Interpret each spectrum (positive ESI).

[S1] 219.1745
219.1744 999 C15H23O+ precursor
203.1432 210 C14H19O+ loss of CH4
82.9453 130
135.0804 125 C9H11O+ loss of C6H12
121.0649 116 C8H9O+ loss of C7H14
81.0705 55 C6H9+
159.1165 55 C12H15+ loss of C3H8O
135.1161 46
121.1005 39 C9H13+ loss of C6H10O
163.1120 38 C11H15O+ loss of C4H8
Result: The ion is C15H23O+. Retention 9.8 min.
Chance of each structure for C15H22O [M+H]+: 9% Xanthorrhizol, CC(C)=CCCC(C)c1ccc(C)c(O)c1; 6% CC1CCC=C2CC(=O)C3C(C3(C)C)C21C; 5% Cyclocolorenone, CC1=C2C(CC1=O)C(C)CCC1C2C1(C)C; 4% Xenitorin B, C=C(C)C1C(=O)C=C(C)C2CCC(C)CC21; 76% not listed

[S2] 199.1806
74.0970 999 C4H12N+
100.0761 268 C5H10NO+ loss of C6H13N
199.1806 240 C11H23N2O+ precursor
83.0861 78 C6H11+
72.0449 56 C3H6NO+
Result: Ion C11H23N2O+, likely [M+H]+ of C11H22N2O; structure open. Class: Organic carbonic acids and derivatives. Retention 10.1 min.
Chance of each structure for C11H22N2O [M+H]+: 20% 3-cyclohexyl-1,1-diethylurea, CCN(CC)C(=O)NC1CCCCC1; 80% not listed

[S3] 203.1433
203.1432 999 C14H19O+ precursor
69.0705 191 C5H9+
185.1327 191 C14H17+ loss of H2O
159.1171 184 C12H15+ loss of C2H4O
119.0859 175 C9H11+ loss of C5H8O
157.1014 174 C12H13+ loss of C2H6O
143.0857 148 C11H11+ loss of C3H8O
105.0702 133 C8H9+ loss of C6H10O
133.1012 113 C10H13+ loss of C4H6O
161.0967 95 C11H13O+ loss of C3H6
Result: The ion is C14H19O+. Retention 9.8 min.

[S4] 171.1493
89.0714 999 C3H9N2O+ loss of C6H10
171.1493 974 C9H19N2O+ precursor
72.0450 867 C3H6NO+ loss of C6H13N
83.0860 242 C6H11+ loss of C3H8N2O
55.0549 85 C4H7+
148.9771 67
Result: Ion C9H19N2O+, likely [M+H]+ of C9H18N2O; structure open. Retention 9.8 min.
Chance of each structure for C9H18N2O [M+H]+: 14% 3-Cyclohexyl-1,1-dimethylurea, CN(C)C(=O)NC1CCCCC1; 86% not listed

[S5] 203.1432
203.1431 999 C14H19O+ precursor
185.1326 197 C14H17+ loss of H2O
147.1169 173 C11H15+ loss of C3H4O
119.0859 138 C9H11+ loss of C5H8O
105.0702 131 C8H9+ loss of C6H10O
157.1015 125 C12H13+ loss of C2H6O
143.0858 115 C11H11+ loss of C3H8O
69.0705 107 C5H9+
170.1091 90 C13H14+•
133.1019 89 C10H13+ loss of C4H6O
Result: The ion is C14H19O+. Retention 10.0 min.

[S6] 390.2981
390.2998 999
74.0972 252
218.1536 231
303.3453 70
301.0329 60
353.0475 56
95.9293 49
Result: Not annotated. Retention 9.9 min.

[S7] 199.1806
74.0970 999 C4H12N+
199.1806 294 C11H23N2O+ precursor
100.0762 289 C5H10NO+ loss of C6H13N
83.0863 95 C6H11+
72.0451 75 C3H6NO+
Result: Ion C11H23N2O+, likely [M+H]+ of C11H22N2O; structure open. Retention 10.0 min.
Chance of each structure for C11H22N2O [M+H]+: 20% 3-cyclohexyl-1,1-diethylurea, CCN(CC)C(=O)NC1CCCCC1; 80% not listed

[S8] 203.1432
203.1433 999 C14H19O+ precursor
119.0858 216 C9H11+ loss of C5H8O
69.0705 207 C5H9+
109.0649 200 C7H9O+ loss of C7H10
157.1011 188 C12H13+ loss of C2H6O
159.1169 180 C12H15+ loss of C2H4O
185.1327 152 C14H17+ loss of H2O
95.0858 114 C7H11+
143.0857 110 C11H11+ loss of C3H8O
81.0704 106 C6H9+
Result: The ion is C14H19O+. Retention 9.8 min.

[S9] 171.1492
89.0714 999 C3H9N2O+ loss of C6H10
171.1492 986 C9H19N2O+ precursor
72.0450 884 C3H6NO+ loss of C6H13N
83.0858 222 C6H11+ loss of C3H8N2O
55.0549 88 C4H7+
Result: Ion C9H19N2O+, likely [M+H]+ of C9H18N2O; structure open. Retention 10.0 min.
Chance of each structure for C9H18N2O [M+H]+: 14% 3-Cyclohexyl-1,1-dimethylurea, CN(C)C(=O)NC1CCCCC1; 86% not listed

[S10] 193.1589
137.0963 999 C9H13O+ loss of C4H8
193.1588 961 C13H21O+ precursor
109.1016 532 C8H13+ loss of C5H8O
95.0860 508 C7H11+ loss of C6H10O
135.1169 450 C10H15+ loss of C3H6O
107.0860 424 C8H11+ loss of C5H10O
119.0858 275 C9H11+ loss of C4H10O
175.1485 260 C13H19+ loss of H2O
83.0861 248 C6H11+
81.0703 235 C6H9+
Result: Ion C13H21O+, likely [M+H]+ of C13H20O; structure open. Retention 9.8 min.
Chance of each structure for C13H20O [M+H]+: 29% beta-ionone, CC(=O)C=CC1=C(C)CCCC1(C)C; 4% 2-methyl-3-(2,6,6-trimethylcyclohex-2-en-1-yl)prop-2-enal, CC(C=O)=CC1C(C)=CCCC1(C)C; 4% 3a,6-dimethyl-6a-propan-2-yl-3,4-dihydro-1H-pentalen-2-one, CC1=CCC2(C)CC(=O)CC12C(C)C; 3% CC(C)=C1CCC2(C)CC(=O)CC12C; 60% not listed

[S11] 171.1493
89.0715 999 C3H9N2O+ loss of C6H10
171.1494 962 C9H19N2O+ precursor
72.0450 801 C3H6NO+ loss of C6H13N
83.0861 191 C6H11+ loss of C3H8N2O
55.0549 74 C4H7+
Result: Ion C9H19N2O+, likely [M+H]+ of C9H18N2O; structure open. Retention 9.9 min.
Chance of each structure for C9H18N2O [M+H]+: 14% 3-Cyclohexyl-1,1-dimethylurea, CN(C)C(=O)NC1CCCCC1; 86% not listed

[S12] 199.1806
74.0970 999 C4H12N+
100.0761 289 C5H10NO+ loss of C6H13N
199.1811 254 C11H23N2O+ precursor
83.0859 68 C6H11+
72.0451 61 C3H6NO+
146.9616 46
Result: Ion C11H23N2O+, likely [M+H]+ of C11H22N2O; structure open. Retention 9.8 min.
Chance of each structure for C11H22N2O [M+H]+: 20% 3-cyclohexyl-1,1-diethylurea, CCN(CC)C(=O)NC1CCCCC1; 80% not listed

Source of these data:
Acquired on: Q Exactive HF
Sample: run type: blank; method: LC-MS/MS positive mode, Q Exactive HF
Dataset: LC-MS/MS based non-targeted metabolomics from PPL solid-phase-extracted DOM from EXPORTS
